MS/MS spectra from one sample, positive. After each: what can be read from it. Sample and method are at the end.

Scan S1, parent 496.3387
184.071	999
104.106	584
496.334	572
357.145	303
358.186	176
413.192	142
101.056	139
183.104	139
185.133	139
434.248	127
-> Level 3: LPC 16:0 | C24H50NO7P | [M+H]+. The spectrum gives chain length, not branching or attachment site. Retention 363 s.

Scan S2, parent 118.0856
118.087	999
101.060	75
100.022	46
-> The ion is C5H12NO2+. (p = 0.99). Retention 311 s.

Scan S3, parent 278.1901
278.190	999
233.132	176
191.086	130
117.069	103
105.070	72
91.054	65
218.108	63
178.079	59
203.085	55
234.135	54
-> The ion is C20H24N+. Likely class: Dibenzocycloheptenes. (p = 1.00). Retention 254 s.

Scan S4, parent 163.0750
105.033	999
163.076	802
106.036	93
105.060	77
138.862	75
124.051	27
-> The ion is C10H11O2+. May be an in-source fragment. (p = 1.00). Retention 379 s.

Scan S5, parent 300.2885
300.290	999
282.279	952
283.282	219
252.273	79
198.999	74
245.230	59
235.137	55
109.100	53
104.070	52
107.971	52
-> Fragments: 282.279 C18H36NO+, 109.100 C8H13+, 104.070 C4H10NO2+. The ion is C18H38NO2+. (p = 1.00). Retention 339 s.

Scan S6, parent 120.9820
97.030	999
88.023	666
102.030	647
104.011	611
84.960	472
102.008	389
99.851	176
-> No annotation. Retention 296 s.

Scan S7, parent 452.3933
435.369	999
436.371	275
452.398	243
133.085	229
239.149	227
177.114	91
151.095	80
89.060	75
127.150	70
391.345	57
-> Likely formula C24H50O6 ([M+NH4]+, ion C24H54NO6+). Likely class: Organooxygen compounds. (p = 0.94). Retention 457 s.
Ranked candidates for C24H50O6 [M+NH4]+: CCCCCCCCCCCCCCOCCOCCOCCOCCOCCO 0.52; none of these 0.48

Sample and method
Organism or sample type: Homo sapiens
Mass spectrometer: maXis
Clinical group: healthy
Material: skin swab, Foot
Method: C18 positive ESI, maXis Q-TOF
Treatment: personal products before study
Time: week 0.5
Dataset: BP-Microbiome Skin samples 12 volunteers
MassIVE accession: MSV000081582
